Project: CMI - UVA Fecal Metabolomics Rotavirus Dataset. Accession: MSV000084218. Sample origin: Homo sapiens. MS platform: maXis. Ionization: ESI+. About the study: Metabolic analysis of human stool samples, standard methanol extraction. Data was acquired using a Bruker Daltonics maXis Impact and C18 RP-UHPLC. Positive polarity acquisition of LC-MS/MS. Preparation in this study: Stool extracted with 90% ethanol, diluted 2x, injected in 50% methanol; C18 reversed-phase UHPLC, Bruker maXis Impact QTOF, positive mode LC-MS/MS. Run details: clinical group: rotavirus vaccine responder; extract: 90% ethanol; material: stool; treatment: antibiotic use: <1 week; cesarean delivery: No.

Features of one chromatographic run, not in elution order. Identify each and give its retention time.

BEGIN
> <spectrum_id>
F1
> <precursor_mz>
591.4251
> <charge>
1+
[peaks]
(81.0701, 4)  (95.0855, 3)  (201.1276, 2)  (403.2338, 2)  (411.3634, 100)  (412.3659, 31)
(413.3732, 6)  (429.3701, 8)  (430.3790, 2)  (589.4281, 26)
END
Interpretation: Ion C35H59O7+, likely [M+H]+ of C35H58O7; structure open. Estimated probability 0.94. tR 6.7 min.
Assigned peaks: 411.3634: C29H47O+
Chance of each structure for C35H58O7 [M+H]+: CCC(CCC(C)C1CCC2C3C(=O)C=C4CC(OC5OC(CO)C(O)C(O)C5O)CCC4(C)C3CCC12C)C(C)C 47%; other 53%

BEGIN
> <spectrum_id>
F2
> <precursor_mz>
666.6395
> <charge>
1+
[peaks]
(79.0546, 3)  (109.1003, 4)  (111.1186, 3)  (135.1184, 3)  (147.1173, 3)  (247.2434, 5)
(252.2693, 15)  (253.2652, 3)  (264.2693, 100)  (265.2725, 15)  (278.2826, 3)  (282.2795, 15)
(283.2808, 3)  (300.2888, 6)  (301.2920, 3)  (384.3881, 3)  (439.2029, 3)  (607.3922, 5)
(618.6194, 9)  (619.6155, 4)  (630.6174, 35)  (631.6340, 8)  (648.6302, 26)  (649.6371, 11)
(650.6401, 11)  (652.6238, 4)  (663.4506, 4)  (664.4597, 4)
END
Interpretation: C42H83NO4, [M+H]+: Cer 42:1;O3 or an isomer (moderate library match). Belongs to ceramide. tR 9.3 min.
Assigned peaks: 252.2693: C17H34N+; 264.2693: C18H34N+; 282.2795: C18H36NO+; 618.6194: C41H80NO2+; 630.6174: C42H80NO2+; 648.6302: C42H82NO3+

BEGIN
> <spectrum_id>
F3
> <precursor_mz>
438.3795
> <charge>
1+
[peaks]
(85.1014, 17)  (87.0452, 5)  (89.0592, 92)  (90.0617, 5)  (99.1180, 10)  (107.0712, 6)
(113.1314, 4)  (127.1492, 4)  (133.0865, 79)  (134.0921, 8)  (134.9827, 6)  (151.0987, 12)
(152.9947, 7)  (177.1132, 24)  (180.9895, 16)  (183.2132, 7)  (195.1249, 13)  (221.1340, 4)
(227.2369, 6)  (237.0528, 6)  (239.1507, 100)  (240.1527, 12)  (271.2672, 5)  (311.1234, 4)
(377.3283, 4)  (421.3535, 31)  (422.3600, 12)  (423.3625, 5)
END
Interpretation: Ion C23H52NO6+, likely [M+NH4]+ of C23H48O6; structure open. Likely class: Organooxygen compounds. Estimated probability 0.98. tR 6.2 min.
Assigned peaks: 85.1014: C6H13+; 87.0452: C4H7O2+; 99.1180: C7H15+; 107.0712: C4H11O3+; 127.1492: C9H19+; 151.0987: C9H13NO+•; 227.2369: C15H31O+; 239.1507: C10H23O6+; 421.3535: C23H49O6+
Chance of each structure for C23H48O6 [M+NH4]+: 2-[2-[2-[2-(2-tridecoxyethoxy)ethoxy]ethoxy]ethoxy]ethanol, CCCCCCCCCCCCCOCCOCCOCCOCCOCCO 30%; other 70%

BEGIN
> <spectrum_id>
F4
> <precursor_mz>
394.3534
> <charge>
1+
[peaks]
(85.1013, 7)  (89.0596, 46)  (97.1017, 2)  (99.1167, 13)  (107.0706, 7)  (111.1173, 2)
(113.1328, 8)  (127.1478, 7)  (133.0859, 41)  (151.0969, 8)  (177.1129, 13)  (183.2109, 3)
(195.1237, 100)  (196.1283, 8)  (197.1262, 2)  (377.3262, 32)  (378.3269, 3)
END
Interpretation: Ion C21H48NO5+, likely [M+NH4]+ of C21H44O5; structure open. Estimated probability 0.91. tR 6.2 min.
Assigned peaks: 85.1013: C6H13+; 99.1167: C7H15+; 107.0706: C4H11O3+; 113.1328: C8H17+; 127.1478: C9H19+; 151.0969: C6H15O4+; 195.1237: C8H19O5+; 377.3262: C21H45O5+
Chance of each structure for C21H44O5 [M+NH4]+: 2-[2-[2-(2-tridecoxyethoxy)ethoxy]ethoxy]ethanol, CCCCCCCCCCCCCOCCOCCOCCOCCO 26%; 2-[2-[2-[2-(11-methyldodecoxy)ethoxy]ethoxy]ethoxy]ethanol, CC(C)CCCCCCCCCCOCCOCCOCCOCCO 3%; other 71%

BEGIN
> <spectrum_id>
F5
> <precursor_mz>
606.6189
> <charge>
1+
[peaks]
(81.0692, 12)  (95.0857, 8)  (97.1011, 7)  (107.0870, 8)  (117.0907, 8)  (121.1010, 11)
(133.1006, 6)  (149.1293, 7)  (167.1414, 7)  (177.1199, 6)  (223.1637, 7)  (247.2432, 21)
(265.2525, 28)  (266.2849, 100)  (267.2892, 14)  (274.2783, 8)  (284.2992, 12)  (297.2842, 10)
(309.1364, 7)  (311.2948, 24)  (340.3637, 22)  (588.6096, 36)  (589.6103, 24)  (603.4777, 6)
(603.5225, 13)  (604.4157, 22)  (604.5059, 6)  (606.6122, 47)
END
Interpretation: Ion formula C40H80NO2+; adduct and structure open. Estimated probability 0.97. tR 9.2 min.
Assigned peaks: 81.0692: C6H9+; 95.0857: C7H11+; 97.1011: C7H13+; 117.0907: C6H13O2+; 121.1010: C9H13+; 133.1006: C10H13+; 247.2432: C18H31+; 265.2525: C18H33O+; 266.2849: C18H36N+; 311.2948: C20H39O2+; 588.6096: C40H78NO+
Chance of each structure for C40H79NO2 [M+H]+: N-[(E,2S,3R)-3-hydroxyoctadec-4-en-2-yl]docosanamide, CCCCCCCCCCCCCC=CC(O)C(C)NC(=O)CCCCCCCCCCCCCCCCCCCCC 20%; other 80%

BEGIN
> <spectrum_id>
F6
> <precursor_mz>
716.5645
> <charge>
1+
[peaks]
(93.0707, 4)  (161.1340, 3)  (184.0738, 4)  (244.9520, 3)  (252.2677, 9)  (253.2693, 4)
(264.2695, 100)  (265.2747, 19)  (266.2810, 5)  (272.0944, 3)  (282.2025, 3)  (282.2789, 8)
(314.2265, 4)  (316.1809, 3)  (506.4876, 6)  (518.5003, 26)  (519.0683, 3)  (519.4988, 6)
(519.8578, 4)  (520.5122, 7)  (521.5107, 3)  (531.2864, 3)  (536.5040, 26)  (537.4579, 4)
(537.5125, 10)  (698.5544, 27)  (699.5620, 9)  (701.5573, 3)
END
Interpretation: Ion C40H78NO9+, likely [M+H]+ of C40H77NO9; structure open. Likely class: Sphingolipids. Estimated probability 0.96. tR 8.6 min.
Assigned peaks: 93.0707: C7H9+; 252.2677: C17H34N+; 264.2695: C18H34N+; 282.2789: C18H36NO+; 520.5122: C34H66NO2+; 536.5040: C34H66NO3+; 698.5544: C40H76NO8+
